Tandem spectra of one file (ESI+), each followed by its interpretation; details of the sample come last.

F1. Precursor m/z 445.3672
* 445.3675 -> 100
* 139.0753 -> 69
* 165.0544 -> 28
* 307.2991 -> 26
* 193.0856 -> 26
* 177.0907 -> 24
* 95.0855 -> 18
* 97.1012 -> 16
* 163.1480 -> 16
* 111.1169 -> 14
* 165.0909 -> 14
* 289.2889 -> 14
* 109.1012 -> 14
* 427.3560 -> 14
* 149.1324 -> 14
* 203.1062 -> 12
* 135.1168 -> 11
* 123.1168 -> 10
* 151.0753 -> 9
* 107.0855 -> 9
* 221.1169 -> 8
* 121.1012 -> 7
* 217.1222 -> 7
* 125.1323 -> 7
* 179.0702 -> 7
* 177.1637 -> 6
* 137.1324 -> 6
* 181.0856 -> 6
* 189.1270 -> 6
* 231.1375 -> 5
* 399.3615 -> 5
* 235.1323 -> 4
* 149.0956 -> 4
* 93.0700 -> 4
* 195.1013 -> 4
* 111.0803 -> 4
Ion formula C29H49O3+; adduct and structure open. Retention time: 40.4 min.
Peaks: 93.0700: C7H9+ | 95.0855: C7H11+ | 97.1012: C7H13+ | 107.0855: C8H11+ | 109.1012: C8H13+ | 111.0803: C7H11O+ | 111.1169: C8H15+ | 121.1012: C9H13+ | 123.1168: C9H15+ | 125.1323: C9H17+ | 135.1168: C10H15+ | 137.1324: C10H17+ | 139.0753: C8H11O2+ | 149.0956: C10H13O+ | 149.1324: C11H17+ | 151.0753: C9H11O2+ | 163.1480: C12H19+ | 165.0544: C9H9O3+ | 165.0909: C10H13O2+ | 177.0907: C11H13O2+ | 177.1637: C13H21+ | 179.0702: C10H11O3+ | 181.0856: C10H13O3+ | 189.1270: C13H17O+ | 193.0856: C11H13O3+ | 195.1013: C11H15O3+ | 203.1062: C13H15O2+ | 217.1222: C14H17O2+ | 221.1169: C13H17O3+ | 231.1375: C15H19O2+ | 235.1323: C14H19O3+ | 289.2889: C21H37+ (C8H12O3 lost) | 307.2991: C21H39O+ (C8H10O2 lost) | 399.3615: C28H47O+ (CH2O2 lost) | 427.3560: C29H47O2+ (H2O lost) | 445.3675: C29H49O3+ (precursor)

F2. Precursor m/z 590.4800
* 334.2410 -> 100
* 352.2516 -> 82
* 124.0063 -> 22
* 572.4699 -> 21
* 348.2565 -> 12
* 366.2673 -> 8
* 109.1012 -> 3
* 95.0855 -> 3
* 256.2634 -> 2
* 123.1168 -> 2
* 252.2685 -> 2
Level 3: C33H67NO5S | [M+H]+ | CCCCCCCCCCCCCCCC(O)C(CS(=O)(=O)O)NC(=O)CCCCCCCCCCCCCC or isomer Branching and double-bond position are not determined by this spectrum. Retention time: 40.2 min.
Peaks: 95.0855: C7H11+ | 109.1012: C8H13+ | 123.1168: C9H15+ | 124.0063: C2H6NO3S+ | 252.2685: C17H34N+ | 256.2634: C16H34NO+ | 334.2410: C17H36NO3S+ | 348.2565: C18H38NO3S+ | 352.2516: C17H38NO4S+ | 366.2673: C18H40NO4S+ | 572.4699: C33H66NO4S+ (H2O lost)

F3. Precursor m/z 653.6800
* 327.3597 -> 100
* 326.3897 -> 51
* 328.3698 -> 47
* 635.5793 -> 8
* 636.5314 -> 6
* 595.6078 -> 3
Unassigned. Retention time: 40.0 min.

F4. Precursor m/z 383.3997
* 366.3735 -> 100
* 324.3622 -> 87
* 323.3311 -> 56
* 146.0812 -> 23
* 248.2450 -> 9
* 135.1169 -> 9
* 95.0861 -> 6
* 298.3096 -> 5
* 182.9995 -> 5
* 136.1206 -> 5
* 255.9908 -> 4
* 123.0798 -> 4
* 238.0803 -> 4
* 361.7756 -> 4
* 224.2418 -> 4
C24H51N2O+; most likely C24H50N2O as [M+H]+. No structure assigned. Retention time: 37.1 min.
Peaks: 95.0861: C7H11+ | 123.0798: C8H11O+ | 135.1169: C10H15+ | 298.3096: C19H40NO+ (C5H11N lost) | 323.3311: C22H43O+ (C2H8N2 lost) | 324.3622: C22H46N+ (C2H5NO lost) | 366.3735: C24H48NO+ (NH3 lost)

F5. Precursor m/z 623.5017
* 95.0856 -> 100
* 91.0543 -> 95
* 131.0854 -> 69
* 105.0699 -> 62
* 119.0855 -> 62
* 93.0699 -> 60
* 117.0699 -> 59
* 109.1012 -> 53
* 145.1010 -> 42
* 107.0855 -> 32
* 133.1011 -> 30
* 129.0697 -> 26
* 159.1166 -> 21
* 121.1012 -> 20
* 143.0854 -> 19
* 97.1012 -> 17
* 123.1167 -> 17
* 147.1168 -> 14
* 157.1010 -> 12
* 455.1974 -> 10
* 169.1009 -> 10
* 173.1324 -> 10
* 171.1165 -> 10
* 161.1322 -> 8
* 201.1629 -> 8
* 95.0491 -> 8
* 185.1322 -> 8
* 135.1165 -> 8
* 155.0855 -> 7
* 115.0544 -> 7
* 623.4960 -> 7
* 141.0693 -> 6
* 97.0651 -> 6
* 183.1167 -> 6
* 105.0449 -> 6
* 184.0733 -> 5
C41H67O4+; most likely C41H68O5 as [M+H-H2O]+. No structure assigned. Retention time: 42.8 min.
Peaks: 91.0543: C7H7+ | 93.0699: C7H9+ | 95.0491: C6H7O+ | 95.0856: C7H11+ | 97.0651: C6H9O+ | 97.1012: C7H13+ | 105.0699: C8H9+ | 107.0855: C8H11+ | 109.1012: C8H13+ | 115.0544: C9H7+ | 117.0699: C9H9+ | 119.0855: C9H11+ | 121.1012: C9H13+ | 123.1167: C9H15+ | 129.0697: C10H9+ | 131.0854: C10H11+ | 133.1011: C10H13+ | 135.1165: C10H15+ | 141.0693: C11H9+ | 143.0854: C11H11+ | 145.1010: C11H13+ | 147.1168: C11H15+ | 155.0855: C12H11+ | 157.1010: C12H13+ | 159.1166: C12H15+ | 161.1322: C12H17+ | 169.1009: C13H13+ | 171.1165: C13H15+ | 173.1324: C13H17+ | 183.1167: C14H15+ | 185.1322: C14H17+ | 201.1629: C15H21+ | 623.4960: C41H67O4+ (precursor)

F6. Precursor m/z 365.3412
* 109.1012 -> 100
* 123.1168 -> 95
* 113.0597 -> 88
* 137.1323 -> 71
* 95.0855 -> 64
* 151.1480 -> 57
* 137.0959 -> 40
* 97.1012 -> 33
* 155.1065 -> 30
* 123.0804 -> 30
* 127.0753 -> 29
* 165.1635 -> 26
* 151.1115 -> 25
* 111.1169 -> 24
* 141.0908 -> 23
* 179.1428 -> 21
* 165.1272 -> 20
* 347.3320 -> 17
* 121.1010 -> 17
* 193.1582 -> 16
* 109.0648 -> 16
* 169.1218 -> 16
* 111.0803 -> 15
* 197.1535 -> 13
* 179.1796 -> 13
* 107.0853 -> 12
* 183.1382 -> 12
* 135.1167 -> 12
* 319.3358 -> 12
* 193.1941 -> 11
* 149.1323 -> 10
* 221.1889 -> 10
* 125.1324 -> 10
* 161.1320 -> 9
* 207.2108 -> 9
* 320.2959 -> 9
Ion formula C24H45O2+; adduct and structure open. Retention time: 36.4 min.
Peaks: 95.0855: C7H11+ | 97.1012: C7H13+ | 107.0853: C8H11+ | 109.0648: C7H9O+ | 109.1012: C8H13+ | 111.0803: C7H11O+ | 111.1169: C8H15+ | 113.0597: C6H9O2+ | 121.1010: C9H13+ | 123.0804: C8H11O+ | 123.1168: C9H15+ | 125.1324: C9H17+ | 127.0753: C7H11O2+ | 135.1167: C10H15+ | 137.0959: C9H13O+ | 137.1323: C10H17+ | 141.0908: C8H13O2+ | 149.1323: C11H17+ | 151.1115: C10H15O+ | 151.1480: C11H19+ | 155.1065: C9H15O2+ | 161.1320: C12H17+ | 165.1272: C11H17O+ | 165.1635: C12H21+ | 169.1218: C10H17O2+ (C14H28 lost) | 179.1428: C12H19O+ (C12H26O lost) | 179.1796: C13H23+ (C11H22O2 lost) | 183.1382: C11H19O2+ (C13H26 lost) | 193.1582: C13H21O+ (C11H24O lost) | 193.1941: C14H25+ (C10H20O2 lost) | 197.1535: C12H21O2+ (C12H24 lost) | 207.2108: C15H27+ (C9H18O2 lost) | 221.1889: C15H25O+ (C9H20O lost) | 319.3358: C23H43+ (CH2O2 lost) | 347.3320: C24H43O+ (H2O lost)

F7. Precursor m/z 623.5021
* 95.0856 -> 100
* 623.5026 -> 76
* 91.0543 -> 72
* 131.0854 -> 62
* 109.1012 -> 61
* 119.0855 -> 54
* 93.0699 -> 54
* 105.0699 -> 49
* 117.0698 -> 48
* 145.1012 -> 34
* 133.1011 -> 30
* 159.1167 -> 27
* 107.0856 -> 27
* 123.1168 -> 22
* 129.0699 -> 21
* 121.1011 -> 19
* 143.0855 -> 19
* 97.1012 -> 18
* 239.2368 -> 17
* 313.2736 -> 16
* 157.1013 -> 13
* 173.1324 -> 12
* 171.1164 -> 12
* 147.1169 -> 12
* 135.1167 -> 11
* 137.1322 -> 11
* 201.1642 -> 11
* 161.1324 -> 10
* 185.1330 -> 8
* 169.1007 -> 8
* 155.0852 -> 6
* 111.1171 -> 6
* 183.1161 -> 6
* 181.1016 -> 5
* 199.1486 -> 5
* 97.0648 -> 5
C41H67O4+; most likely C41H68O5 as [M+H-H2O]+. No structure assigned. Class: Glycerolipids. Retention time: 43.8 min.
Peaks: 91.0543: C7H7+ | 93.0699: C7H9+ | 95.0856: C7H11+ | 97.0648: C6H9O+ | 97.1012: C7H13+ | 105.0699: C8H9+ | 107.0856: C8H11+ | 109.1012: C8H13+ | 111.1171: C8H15+ | 117.0698: C9H9+ | 119.0855: C9H11+ | 121.1011: C9H13+ | 123.1168: C9H15+ | 129.0699: C10H9+ | 131.0854: C10H11+ | 133.1011: C10H13+ | 135.1167: C10H15+ | 137.1322: C10H17+ | 143.0855: C11H11+ | 145.1012: C11H13+ | 147.1169: C11H15+ | 155.0852: C12H11+ | 157.1013: C12H13+ | 159.1167: C12H15+ | 161.1324: C12H17+ | 169.1007: C13H13+ | 171.1164: C13H15+ | 173.1324: C13H17+ | 181.1016: C14H13+ | 183.1161: C14H15+ | 185.1330: C14H17+ | 199.1486: C15H19+ | 201.1642: C15H21+ | 239.2368: C16H31O+ | 313.2736: C19H37O3+ | 623.5026: C41H67O4+ (precursor)

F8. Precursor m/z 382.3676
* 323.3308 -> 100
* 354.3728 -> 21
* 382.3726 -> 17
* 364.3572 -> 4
C24H48NO2+; most likely C24H47NO2 as [M+H]+. No structure assigned. Retention time: 36.5 min.
Peaks: 323.3308: C22H43O+ (C2H5NO lost) | 354.3728: C23H48NO+ (CO lost)

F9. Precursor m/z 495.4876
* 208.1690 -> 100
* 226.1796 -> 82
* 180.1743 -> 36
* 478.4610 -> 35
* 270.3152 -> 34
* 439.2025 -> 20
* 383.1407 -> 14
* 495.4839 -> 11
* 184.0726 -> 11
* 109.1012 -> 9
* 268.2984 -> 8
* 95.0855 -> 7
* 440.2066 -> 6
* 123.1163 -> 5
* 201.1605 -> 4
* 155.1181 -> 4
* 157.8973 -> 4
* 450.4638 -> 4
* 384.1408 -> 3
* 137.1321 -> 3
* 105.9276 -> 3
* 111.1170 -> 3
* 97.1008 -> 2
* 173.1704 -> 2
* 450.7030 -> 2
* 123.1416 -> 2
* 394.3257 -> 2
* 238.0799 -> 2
Ion formula C31H63N2O2+; adduct and structure open. Retention time: 37.4 min.
Peaks: 95.0855: C7H11+ | 109.1012: C8H13+ | 123.1163: C9H15+ | 155.1181: C8H15N2O+ | 180.1743: C12H22N+ | 201.1605: C10H21N2O2+ | 208.1690: C13H22NO+ | 226.1796: C13H24NO2+ | 268.2984: C18H38N+ | 270.3152: C18H40N+ | 478.4610: C31H60NO2+ (NH3 lost) | 495.4839: C31H63N2O2+ (precursor)

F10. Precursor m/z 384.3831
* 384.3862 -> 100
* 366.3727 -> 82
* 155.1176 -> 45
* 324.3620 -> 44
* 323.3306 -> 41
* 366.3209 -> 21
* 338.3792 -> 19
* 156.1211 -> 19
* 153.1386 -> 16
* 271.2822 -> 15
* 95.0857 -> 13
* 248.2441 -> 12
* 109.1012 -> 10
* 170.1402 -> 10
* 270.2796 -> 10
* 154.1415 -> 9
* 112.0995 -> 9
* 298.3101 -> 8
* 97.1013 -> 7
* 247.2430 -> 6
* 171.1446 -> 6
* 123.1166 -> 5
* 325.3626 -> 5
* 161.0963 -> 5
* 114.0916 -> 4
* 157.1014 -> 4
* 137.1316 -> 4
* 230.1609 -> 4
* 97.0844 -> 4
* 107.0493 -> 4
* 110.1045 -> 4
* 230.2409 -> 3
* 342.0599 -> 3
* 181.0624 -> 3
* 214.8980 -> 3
Ion formula C24H50NO2+; adduct and structure open. Retention time: 39.0 min.
Peaks: 95.0857: C7H11+ | 97.1013: C7H13+ | 109.1012: C8H13+ | 114.0916: C6H12NO+ | 123.1166: C9H15+ | 137.1316: C10H17+ | 270.2796: C17H36NO+ (C7H14O lost) | 298.3101: C19H40NO+ (C5H10O lost) | 323.3306: C22H43O+ (C2H7NO lost) | 324.3620: C22H46N+ (C2H4O2 lost) | 338.3792: C23H48N+ (CH2O2 lost) | 366.3727: C24H48NO+ (H2O lost) | 384.3862: C24H50NO2+ (precursor)

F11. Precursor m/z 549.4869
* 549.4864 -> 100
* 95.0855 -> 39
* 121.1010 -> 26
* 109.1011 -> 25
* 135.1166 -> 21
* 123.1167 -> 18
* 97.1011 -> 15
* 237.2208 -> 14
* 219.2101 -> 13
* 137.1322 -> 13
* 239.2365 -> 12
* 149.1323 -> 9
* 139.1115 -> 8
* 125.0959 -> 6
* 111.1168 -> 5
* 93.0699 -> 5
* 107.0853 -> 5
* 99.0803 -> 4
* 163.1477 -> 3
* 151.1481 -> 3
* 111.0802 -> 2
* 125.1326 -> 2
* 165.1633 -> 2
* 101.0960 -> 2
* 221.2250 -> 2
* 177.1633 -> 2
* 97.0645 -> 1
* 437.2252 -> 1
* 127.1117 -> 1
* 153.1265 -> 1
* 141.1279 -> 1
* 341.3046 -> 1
C35H65O4+; most likely C35H66O5 as [M+H-H2O]+. No structure assigned. Retention time: 44.2 min.
Peaks: 93.0699: C7H9+ | 95.0855: C7H11+ | 97.1011: C7H13+ | 99.0803: C6H11O+ | 101.0960: C6H13O+ | 107.0853: C8H11+ | 109.1011: C8H13+ | 111.0802: C7H11O+ | 111.1168: C8H15+ | 121.1010: C9H13+ | 123.1167: C9H15+ | 125.0959: C8H13O+ | 125.1326: C9H17+ | 135.1166: C10H15+ | 137.1322: C10H17+ | 139.1115: C9H15O+ | 149.1323: C11H17+ | 151.1481: C11H19+ | 163.1477: C12H19+ | 165.1633: C12H21+ | 219.2101: C16H27+ | 221.2250: C16H29+ | 237.2208: C16H29O+ | 239.2365: C16H31O+ | 549.4864: C35H65O4+ (precursor)

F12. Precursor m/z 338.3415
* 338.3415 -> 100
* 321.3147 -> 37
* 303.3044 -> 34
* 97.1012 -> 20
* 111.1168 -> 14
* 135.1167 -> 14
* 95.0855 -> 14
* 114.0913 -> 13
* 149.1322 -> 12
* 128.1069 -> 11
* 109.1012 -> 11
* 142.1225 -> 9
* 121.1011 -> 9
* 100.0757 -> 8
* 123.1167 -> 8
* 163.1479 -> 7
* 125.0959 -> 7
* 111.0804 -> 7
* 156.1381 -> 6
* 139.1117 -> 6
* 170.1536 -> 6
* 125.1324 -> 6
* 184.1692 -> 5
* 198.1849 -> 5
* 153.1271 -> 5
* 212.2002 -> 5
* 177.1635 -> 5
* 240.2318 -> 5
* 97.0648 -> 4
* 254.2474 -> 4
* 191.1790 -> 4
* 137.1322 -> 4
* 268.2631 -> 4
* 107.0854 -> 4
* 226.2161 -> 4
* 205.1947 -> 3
C22H44NO+; most likely C22H43NO as [M+H]+. No structure assigned. Class: Fatty Acyls. Retention time: 37.6 min.
Peaks: 95.0855: C7H11+ | 97.0648: C6H9O+ | 97.1012: C7H13+ | 100.0757: C5H10NO+ | 107.0854: C8H11+ | 109.1012: C8H13+ | 111.0804: C7H11O+ | 111.1168: C8H15+ | 114.0913: C6H12NO+ | 121.1011: C9H13+ | 123.1167: C9H15+ | 125.0959: C8H13O+ | 125.1324: C9H17+ | 128.1069: C7H14NO+ | 135.1167: C10H15+ | 137.1322: C10H17+ | 139.1117: C9H15O+ (C13H29N lost) | 142.1225: C8H16NO+ (C14H28 lost) | 149.1322: C11H17+ (C11H27NO lost) | 153.1271: C10H17O+ (C12H27N lost) | 156.1381: C9H18NO+ (C13H26 lost) | 163.1479: C12H19+ (C10H25NO lost) | 170.1536: C10H20NO+ (C12H24 lost) | 177.1635: C13H21+ (C9H23NO lost) | 184.1692: C11H22NO+ (C11H22 lost) | 198.1849: C12H24NO+ (C10H20 lost) | 212.2002: C13H26NO+ (C9H18 lost) | 226.2161: C14H28NO+ (C8H16 lost) | 240.2318: C15H30NO+ (C7H14 lost) | 254.2474: C16H32NO+ (C6H12 lost) | 268.2631: C17H34NO+ (C5H10 lost) | 303.3044: C22H39+ (H2O + NH3 lost) | 321.3147: C22H41O+ (NH3 lost) | 338.3415: C22H44NO+ (precursor)

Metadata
Organism: Mus musculus; MERS coronavirus
Acquired on: LTQ Orbitrap Velos
Preparation in this study: MPLEx chloroform/methanol extraction of lung homogenate; lipid (organic) phase analysed by LC-MS/MS on an LTQ Orbitrap Velos, positive mode, HSS T3 column.
Run details: time: day 4; material: lung; strain: C57BL/6J-hDPP4; method: lipidomics LC-MS/MS positive mode, LTQ Orbitrap Velos, HSS T3; treatment: icMERS-CoV MA1 infection, 5x10^6 pfu; dose: 5x10^6 pfu
Data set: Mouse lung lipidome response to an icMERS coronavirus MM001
